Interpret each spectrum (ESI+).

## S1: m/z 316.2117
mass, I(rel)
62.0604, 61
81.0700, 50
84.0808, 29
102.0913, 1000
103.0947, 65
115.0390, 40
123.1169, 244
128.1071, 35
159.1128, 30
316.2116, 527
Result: C16H30NO5+; most likely C16H29NO5 as [M+H]+. No structure assigned. (p = 0.91). Elutes at 125 s.
Ranked candidates for C16H29NO5 [M+H]+: COC(=O)CCC(=O)OCCN1C(C)(C)CC(O)CC1(C)C, p=0.11 | CC1(C)CC(OC(=O)CCCC(=O)O)CC(C)(C)N1CCO (in silico), p=0.03 | COC(=O)CCC(=O)OC1CC(C)(C)N(CCO)C(C)(C)C1 (in silico), p=0.03 | none of these, p=0.83
Peak assignments: 62.0604: C2H8NO+ | 81.0700: C6H9+ | 102.0913: C5H12NO+ | 123.1169: C9H15+ (C7H15NO5 lost) | 316.2116: C16H30NO5+ (precursor)

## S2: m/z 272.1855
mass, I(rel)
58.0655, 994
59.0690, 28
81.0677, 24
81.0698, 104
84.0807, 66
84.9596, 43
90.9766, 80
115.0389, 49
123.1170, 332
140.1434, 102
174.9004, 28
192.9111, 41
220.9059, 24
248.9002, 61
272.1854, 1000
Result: C14H26NO4+; most likely C14H25NO4 as [M+H]+. No structure assigned. Class: Fatty Acyls. (p = 0.95). Elutes at 132 s.
Ranked candidates for C14H25NO4 [M+H]+: COC(=O)CCC(=O)OC1CC(C)(C)NC(C)(C)C1, p=0.25 | CC1(C)CC(OC(=O)CCCC(=O)O)CC(C)(C)N1, p=0.23 | CC(CC(=O)OC1CC(C)(C)NC(C)(C)C1)C(=O)O, p=0.04 | none of these, p=0.48
Peak assignments: 58.0655: C3H8N+ | 81.0698: C6H9+ (C8H17NO4 lost) | 84.0807: C5H10N+ (C9H16O4 lost) | 115.0389: C5H7O3+ (C9H19NO lost) | 123.1170: C9H15+ (C5H11NO4 lost) | 140.1434: C9H18N+ (C5H8O4 lost) | 272.1854: C14H26NO4+ (precursor)

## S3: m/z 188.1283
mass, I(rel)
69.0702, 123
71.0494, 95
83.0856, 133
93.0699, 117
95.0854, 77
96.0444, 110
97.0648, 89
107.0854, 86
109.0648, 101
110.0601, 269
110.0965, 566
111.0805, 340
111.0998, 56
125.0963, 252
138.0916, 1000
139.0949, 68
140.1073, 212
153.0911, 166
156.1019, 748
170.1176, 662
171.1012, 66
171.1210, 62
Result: C9H18NO3+; most likely C9H17NO3 as [M+H]+. No structure assigned. (p = 0.96). Elutes at 132 s.
Peak assignments: 69.0702: C5H9+ (C4H9NO3 lost) | 71.0494: C4H7O+ (C5H11NO2 lost) | 83.0856: C6H11+ (C3H7NO3 lost) | 93.0699: C7H9+ (C2H9NO3 lost) | 95.0854: C7H11+ (C2H7NO3 lost) | 96.0444: C5H6NO+ (C4H12O2 lost) | 97.0648: C6H9O+ (C3H9NO2 lost) | 107.0854: C8H11+ (CH7NO3 lost) | 109.0648: C7H9O+ (C2H9NO2 lost) | 110.0601: C6H8NO+ (C3H10O2 lost) | 110.0965: C7H12N+ (C2H6O3 lost) | 111.0805: C7H11O+ (C2H7NO2 lost) | 125.0963: C8H13O+ (CH5NO2 lost) | 138.0916: C8H12NO+ (CH6O2 lost) | 140.1073: C8H14NO+ (CH4O2 lost) | 153.0911: C9H13O2+ (H2O + NH3 lost) | 156.1019: C8H14NO2+ (CH4O lost) | 170.1176: C9H16NO2+ (H2O lost) | 171.1012: C9H15O3+ (NH3 lost)

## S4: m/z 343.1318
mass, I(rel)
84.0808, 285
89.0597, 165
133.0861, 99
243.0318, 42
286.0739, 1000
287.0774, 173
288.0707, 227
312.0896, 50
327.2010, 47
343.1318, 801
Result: C18H20ClN4O+; most likely C18H19ClN4O as [M+H]+. No structure assigned. Class: Benzodiazepines. (p = 0.97). Elutes at 133 s.
Peak assignments: 84.0808: C5H10N+ | 243.0318: C13H8ClN2O+ (C5H12N2 lost) | 286.0739: C15H13ClN3O+ (C3H7N lost) | 312.0896: C17H15ClN3O+ (CH5N lost) | 343.1318: C18H20ClN4O+ (precursor)

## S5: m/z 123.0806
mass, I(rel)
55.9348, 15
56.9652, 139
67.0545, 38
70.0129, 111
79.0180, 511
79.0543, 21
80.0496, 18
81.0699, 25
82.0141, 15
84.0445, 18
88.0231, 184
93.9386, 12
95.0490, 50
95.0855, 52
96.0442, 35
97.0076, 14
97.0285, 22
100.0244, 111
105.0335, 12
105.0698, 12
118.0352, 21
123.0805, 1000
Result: C8H11O+; most likely C8H10O as [M+H]+. No structure assigned. (p = 0.96). Elutes at 135 s.
Peak assignments: 67.0545: C5H7+ (C3H4O lost) | 79.0180: C5H3O+ (C3H8 lost) | 79.0543: C6H7+ (C2H4O lost) | 81.0699: C6H9+ (C2H2O lost) | 95.0490: C6H7O+ (C2H4 lost) | 95.0855: C7H11+ (CO lost) | 123.0805: C8H11O+ (precursor)

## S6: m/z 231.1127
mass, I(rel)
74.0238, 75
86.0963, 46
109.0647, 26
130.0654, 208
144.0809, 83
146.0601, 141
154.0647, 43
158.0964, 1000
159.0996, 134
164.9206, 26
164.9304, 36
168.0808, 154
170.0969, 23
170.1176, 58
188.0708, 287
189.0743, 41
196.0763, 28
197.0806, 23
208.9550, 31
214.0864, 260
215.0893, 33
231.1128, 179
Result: Neutral formula C13H14N2O2 ([M+H]+); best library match Tetrahydroharman-3-carboxylic acid, SMILES O=C(O)C1Cc2c([nH]c3ccccc23)C(C)N1. Elutes at 137 s.
Peak assignments: 74.0238: C2H4NO2+ (C11H11N lost) | 130.0654: C9H8N+ indolylmethyl (quinolinium) | 144.0809: C10H10N+ (C3H5NO2 lost) | 146.0601: C9H8NO+ (C4H7NO lost) | 154.0647: C11H8N+ (C2H7NO2 lost) | 158.0964: C11H12N+ (C2H3NO2 lost) | 168.0808: C12H10N+ (CH5NO2 lost) | 170.0969: C12H12N+ (CH3NO2 lost) | 188.0708: C11H10NO2+ (C2H5N lost) | 196.0763: C13H10NO+ (H2O + NH3 lost) | 214.0864: C13H12NO2+ (NH3 lost) | 231.1128: C13H15N2O2+ (precursor)

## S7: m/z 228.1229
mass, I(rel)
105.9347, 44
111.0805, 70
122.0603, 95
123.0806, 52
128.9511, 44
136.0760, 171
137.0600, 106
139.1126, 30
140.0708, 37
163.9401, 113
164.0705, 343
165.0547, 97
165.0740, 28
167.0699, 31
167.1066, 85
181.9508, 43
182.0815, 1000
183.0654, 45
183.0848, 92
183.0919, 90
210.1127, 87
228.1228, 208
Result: Ion formula C11H18NO4+; adduct and structure open. (p = 1.00). Elutes at 140 s.
Peak assignments: 111.0805: C7H11O+ (C4H7NO3 lost) | 122.0603: C7H8NO+ (C4H10O3 lost) | 123.0806: C8H11O+ (C3H7NO3 lost) | 136.0760: C8H10NO+ (C3H8O3 lost) | 137.0600: C8H9O2+ (C3H9NO2 lost) | 164.0705: C9H10NO2+ (C2H8O2 lost) | 165.0547: C9H9O3+ (C2H9NO lost) | 167.1066: C10H15O2+ (CH3NO2 lost) | 182.0815: C9H12NO3+ (C2H6O lost) | 183.0654: C9H11O4+ (C2H7N lost) | 210.1127: C11H16NO3+ (H2O lost) | 228.1228: C11H18NO4+ (precursor)

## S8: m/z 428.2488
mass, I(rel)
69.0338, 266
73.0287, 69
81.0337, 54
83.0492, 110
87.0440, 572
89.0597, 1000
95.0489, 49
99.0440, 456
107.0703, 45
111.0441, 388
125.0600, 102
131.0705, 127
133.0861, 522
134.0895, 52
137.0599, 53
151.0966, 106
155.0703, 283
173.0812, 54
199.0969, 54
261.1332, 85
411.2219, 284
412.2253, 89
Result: C18H38NO10+; most likely C18H34O10 as [M+NH4]+. No structure assigned. (p = 0.97). Elutes at 142 s.
Peak assignments: 69.0338: C4H5O+ | 73.0287: C3H5O2+ | 81.0337: C5H5O+ | 83.0492: C5H7O+ | 87.0440: C4H7O2+ | 89.0597: C4H9O2+ | 95.0489: C6H7O+ | 99.0440: C5H7O2+ | 107.0703: C4H11O3+ | 111.0441: C6H7O2+ | 125.0600: C7H9O2+ | 131.0705: C6H11O3+ | 133.0861: C6H13O3+ | 137.0599: C8H9O2+ | 151.0966: C6H15O4+ | 155.0703: C8H11O3+ | 173.0812: C8H13O4+ | 199.0969: C10H15O4+ | 411.2219: C18H35O10+ (NH3 lost)

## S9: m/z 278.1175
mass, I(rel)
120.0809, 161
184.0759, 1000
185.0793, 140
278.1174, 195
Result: Formula C18H15NO2 ([M+H]+), rings plus double bonds: 12. No structure assigned. Elutes at 143 s.
Peak assignments: 120.0809: C8H10N+ (C10H6O2 lost) | 184.0759: C12H10NO+ (C6H6O lost) | 278.1174: C18H16NO2+ (precursor)

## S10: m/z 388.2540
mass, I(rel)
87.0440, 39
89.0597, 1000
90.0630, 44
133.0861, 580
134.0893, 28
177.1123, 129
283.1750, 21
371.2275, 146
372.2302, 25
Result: C16H34O9, seen as [M+NH4]+; assigned to Octaethylene glycol, OCCOCCOCCOCCOCCOCCOCCOCCO. (p = 0.90). Elutes at 144 s.
Ranked candidates for C16H34O9 [M+NH4]+: Octaethylene glycol, OCCOCCOCCOCCOCCOCCOCCOCCO, p=0.90 | none of these, p=0.10
Peak assignments: 89.0597: C4H9O2+ (*CCOCCO) | 133.0861: C6H13O3+ (*CCOCCOCCO) | 177.1123: C8H17O4+ (*CCOCCOCCOCCO) | 371.2275: C16H35O9+ (NH3 lost)

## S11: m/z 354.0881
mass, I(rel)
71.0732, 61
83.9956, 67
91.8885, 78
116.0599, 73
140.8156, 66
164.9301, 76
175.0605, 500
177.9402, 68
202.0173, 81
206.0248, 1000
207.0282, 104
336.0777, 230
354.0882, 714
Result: C16H17N3NaO3S+; most likely C16H17N3O3S as [M+Na]+. No structure assigned. Class: Benzimidazoles. Another ion of the same compound would help confirm this. (p = 0.93). Elutes at 144 s.
Peak assignments: 175.0605: C8H10NNaO2+• | 336.0777: C16H15N3NaO2S+ (H2O lost) | 354.0882: C16H17N3NaO3S+ (precursor)

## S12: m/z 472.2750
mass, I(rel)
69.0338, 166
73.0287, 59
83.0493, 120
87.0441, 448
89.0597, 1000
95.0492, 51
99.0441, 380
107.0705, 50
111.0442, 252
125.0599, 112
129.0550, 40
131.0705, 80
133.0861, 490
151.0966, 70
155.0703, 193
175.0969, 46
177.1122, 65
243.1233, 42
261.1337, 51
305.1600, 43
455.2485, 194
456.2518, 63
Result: C20H42NO11+; most likely C20H38O11 as [M+NH4]+. No structure assigned. (p = 0.97). Elutes at 148 s.
Ranked candidates for C20H38O11 [M+NH4]+: OCCOCCOCCOCCOC1COC2C(OCCOCCOCCO)COC12 (in silico), p=0.12 | OCCOCCOCCOCCOC=COC=COCCOCCOCCOCCO (in silico), p=0.03 | none of these, p=0.85
Peak assignments: 69.0338: C4H5O+ | 73.0287: C3H5O2+ | 83.0493: C5H7O+ | 87.0441: C4H7O2+ | 89.0597: C4H9O2+ | 95.0492: C6H7O+ | 99.0441: C5H7O2+ | 107.0705: C4H11O3+ | 111.0442: C6H7O2+ | 125.0599: C7H9O2+ | 129.0550: C6H9O3+ | 131.0705: C6H11O3+ | 133.0861: C6H13O3+ | 151.0966: C6H15O4+ | 155.0703: C8H11O3+ | 175.0969: C8H15O4+ | 177.1122: C8H17O4+ | 243.1233: C12H19O5+ | 455.2485: C20H39O11+ (NH3 lost)

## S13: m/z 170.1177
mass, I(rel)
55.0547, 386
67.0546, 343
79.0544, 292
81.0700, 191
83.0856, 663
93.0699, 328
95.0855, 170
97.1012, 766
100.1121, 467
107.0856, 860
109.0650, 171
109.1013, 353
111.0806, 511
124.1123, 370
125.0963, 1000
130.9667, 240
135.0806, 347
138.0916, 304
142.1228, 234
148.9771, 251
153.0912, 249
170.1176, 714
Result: Ion formula C9H16NO2+; adduct and structure open. (p = 1.00). Elutes at 150 s.
Peak assignments: 55.0547: C4H7+ (C5H9NO2 lost) | 67.0546: C5H7+ (C4H9NO2 lost) | 79.0544: C6H7+ (C3H9NO2 lost) | 81.0700: C6H9+ (C3H7NO2 lost) | 83.0856: C6H11+ (C3H5NO2 lost) | 93.0699: C7H9+ (C2H7NO2 lost) | 95.0855: C7H11+ (C2H5NO2 lost) | 97.1012: C7H13+ (C2H3NO2 lost) | 100.1121: C6H14N+ (C3H2O2 lost) | 107.0856: C8H11+ (CH5NO2 lost) | 109.0650: C7H9O+ (C2H7NO lost) | 109.1013: C8H13+ (CH3NO2 lost) | 111.0806: C7H11O+ (C2H5NO lost) | 124.1123: C8H14N+ (CH2O2 lost) | 125.0963: C8H13O+ (CH3NO lost) | 135.0806: C9H11O+ (H2O + NH3 lost) | 138.0916: C8H12NO+ (CH4O lost) | 142.1228: C8H16NO+ (CO lost) | 153.0912: C9H13O2+ (NH3 lost) | 170.1176: C9H16NO2+ (precursor)

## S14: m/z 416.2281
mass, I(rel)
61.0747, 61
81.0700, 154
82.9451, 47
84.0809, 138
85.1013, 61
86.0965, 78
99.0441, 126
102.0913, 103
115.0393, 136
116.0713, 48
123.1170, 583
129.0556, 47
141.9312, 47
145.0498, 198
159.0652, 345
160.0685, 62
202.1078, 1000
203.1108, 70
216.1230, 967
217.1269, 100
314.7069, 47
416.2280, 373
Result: C20H34NO8+; most likely C20H33NO8 as [M+H]+. No structure assigned. (p = 0.93). Elutes at 152 s.
Peak assignments: 81.0700: C6H9+ | 84.0809: C5H10N+ | 85.1013: C6H13+ | 86.0965: C5H12N+ | 99.0441: C5H7O2+ | 102.0913: C5H12NO+ | 115.0393: C5H7O3+ | 116.0713: C5H10NO2+ | 123.1170: C9H15+ | 129.0556: C6H9O3+ | 145.0498: C6H9O4+ | 159.0652: C7H11O4+ | 202.1078: C9H16NO4+ | 216.1230: C10H18NO4+ | 416.2280: C20H34NO8+ (precursor)

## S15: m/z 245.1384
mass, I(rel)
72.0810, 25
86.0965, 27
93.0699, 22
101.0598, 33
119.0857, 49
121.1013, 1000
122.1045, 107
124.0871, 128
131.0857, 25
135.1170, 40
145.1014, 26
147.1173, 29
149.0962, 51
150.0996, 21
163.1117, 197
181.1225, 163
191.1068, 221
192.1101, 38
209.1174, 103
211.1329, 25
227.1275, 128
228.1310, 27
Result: C12H21O5+; most likely C12H20O5 as [M+H]+. No structure assigned. (p = 0.99). Elutes at 156 s.
Peak assignments: 119.0857: C9H11+ (C3H10O5 lost) | 121.1013: C9H13+ (C3H8O5 lost) | 149.0962: C10H13O+ (C2H8O4 lost) | 163.1117: C11H15O+ (CH6O4 lost) | 181.1225: C11H17O2+ (CH2O2 + H2O lost) | 191.1068: C12H15O2+ (3 H2O lost) | 209.1174: C12H17O3+ (2 H2O lost) | 227.1275: C12H19O4+ (H2O lost)

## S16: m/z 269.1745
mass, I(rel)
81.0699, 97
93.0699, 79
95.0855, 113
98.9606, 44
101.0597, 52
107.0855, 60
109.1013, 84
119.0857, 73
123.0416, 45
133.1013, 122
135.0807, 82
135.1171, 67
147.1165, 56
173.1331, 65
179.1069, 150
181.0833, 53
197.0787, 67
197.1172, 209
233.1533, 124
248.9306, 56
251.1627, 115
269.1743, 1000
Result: Ion formula C15H25O4+; adduct and structure open. (p = 0.98). Elutes at 156 s.
Peak assignments: 81.0699: C6H9+ (C9H16O4 lost) | 93.0699: C7H9+ (C8H16O4 lost) | 95.0855: C7H11+ (C8H14O4 lost) | 101.0597: C5H9O2+ (C10H16O2 lost) | 107.0855: C8H11+ (C7H14O4 lost) | 109.1013: C8H13+ (C7H12O4 lost) | 119.0857: C9H11+ (C6H14O4 lost) | 133.1013: C10H13+ (C5H12O4 lost) | 135.0807: C9H11O+ (C6H14O3 lost) | 135.1171: C10H15+ (C5H10O4 lost) | 147.1165: C11H15+ (C4H10O4 lost) | 173.1331: C13H17+ (C2H8O4 lost) | 179.1069: C11H15O2+ (C4H10O2 lost) | 197.1172: C11H17O3+ (C4H8O lost) | 233.1533: C15H21O2+ (2 H2O lost) | 269.1743: C15H25O4+ (precursor)

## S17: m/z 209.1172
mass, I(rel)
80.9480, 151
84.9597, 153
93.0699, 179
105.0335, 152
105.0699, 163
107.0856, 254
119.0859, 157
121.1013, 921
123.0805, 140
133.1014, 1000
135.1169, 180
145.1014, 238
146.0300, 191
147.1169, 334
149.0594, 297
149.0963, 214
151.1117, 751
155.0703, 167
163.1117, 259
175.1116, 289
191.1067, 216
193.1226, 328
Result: Ion formula C12H17O3+; adduct and structure open. (p = 0.99). Elutes at 157 s.
Peak assignments: 93.0699: C7H9+ (C5H8O3 lost) | 105.0335: C7H5O+ (C5H12O2 lost) | 105.0699: C8H9+ (C4H8O3 lost) | 107.0856: C8H11+ (C4H6O3 lost) | 119.0859: C9H11+ (C3H6O3 lost) | 121.1013: C9H13+ (C3H4O3 lost) | 123.0805: C8H11O+ (C4H6O2 lost) | 133.1014: C10H13+ (C2H4O3 lost) | 135.1169: C10H15+ (C2H2O3 lost) | 145.1014: C11H13+ (CH2O2 + H2O lost) | 147.1169: C11H15+ (CH2O3 lost) | 149.0594: C9H9O2+ (C3H8O lost) | 149.0963: C10H13O+ (C2H4O2 lost) | 151.1117: C10H15O+ (C2H2O2 lost) | 155.0703: C8H11O3+ (C4H6 lost) | 163.1117: C11H15O+ (CH2O2 lost) | 191.1067: C12H15O2+ (H2O lost)

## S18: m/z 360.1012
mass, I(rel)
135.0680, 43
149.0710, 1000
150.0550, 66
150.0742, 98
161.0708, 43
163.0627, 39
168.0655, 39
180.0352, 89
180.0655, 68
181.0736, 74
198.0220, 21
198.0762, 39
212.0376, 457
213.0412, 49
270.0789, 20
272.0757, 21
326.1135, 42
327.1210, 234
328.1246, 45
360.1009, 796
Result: Level 2: Omeprazole sulfide 5-carboxylic acid | C17H17N3O4S | [M+H]+ | COc1ccc2[nH]c(SCc3ncc(C(=O)O)c(OC)c3C)nc2c1 No standard was run, so an isomer is possible. Elutes at 157 s.
Peak assignments: 149.0710: C8H9N2O+ (*c1nc2cc(OC)ccc2[nH]1) | 150.0550: C8H8NO2+ | 161.0708: C9H9N2O+ (C8H9NO3S lost) | 180.0655: C9H10NO3+ (*Cc1ncc(C(=O)O)c(OC)c1C) | 212.0376: C9H10NO3S+ (*SCc1ncc(C(=O)O)c(OC)c1C) | 326.1135: C17H16N3O4+ (H2S lost) | 327.1210: C17H17N3O4+• | 360.1009: C17H18N3O4S+ (precursor)

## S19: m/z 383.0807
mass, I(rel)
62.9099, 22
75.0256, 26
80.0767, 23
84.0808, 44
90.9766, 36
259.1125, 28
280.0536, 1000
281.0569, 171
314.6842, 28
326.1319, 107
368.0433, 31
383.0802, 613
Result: Not annotated. Elutes at 158 s.

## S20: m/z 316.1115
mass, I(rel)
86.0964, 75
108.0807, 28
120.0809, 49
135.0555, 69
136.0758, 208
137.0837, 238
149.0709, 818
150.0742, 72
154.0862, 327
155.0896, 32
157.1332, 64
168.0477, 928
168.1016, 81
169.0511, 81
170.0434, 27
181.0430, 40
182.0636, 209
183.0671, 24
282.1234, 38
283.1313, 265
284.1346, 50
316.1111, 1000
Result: Formula C16H17N3O2S, ion [M+H]+. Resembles Omeprazole 4-desmethylthioether (COc1ccc2[nH]c(SCc3[nH]cc(C)c(=O)c3C)nc2c1) but not peak for peak; possibly an isomer. Belongs to Organoheterocyclic compounds / Benzimidazoles. Elutes at 158 s.
Peak assignments: 108.0807: C7H10N+ | 136.0758: C8H10NO+ (C8H8N2OS lost) | 137.0837: C8H11NO+• | 149.0709: C8H9N2O+ (C8H9NOS lost) | 168.0477: C8H10NOS+ (C8H8N2O lost) | 181.0430: C8H9N2OS+ (C8H9NO lost) | 282.1234: C16H16N3O2+ (H2S lost) | 283.1313: C16H17N3O2+• | 316.1111: C16H18N3O2S+ (precursor)

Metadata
Sample origin: Homo sapiens
MS platform: Q Exactive
Study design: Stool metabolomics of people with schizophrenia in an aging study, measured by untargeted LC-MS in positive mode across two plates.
Material: stool
Method: positive mode, Q Exactive
Clinical group: schizophrenia
Data set: Schizophrenia and aging study
Keywords: Metabolomics, Stool, LC/MS
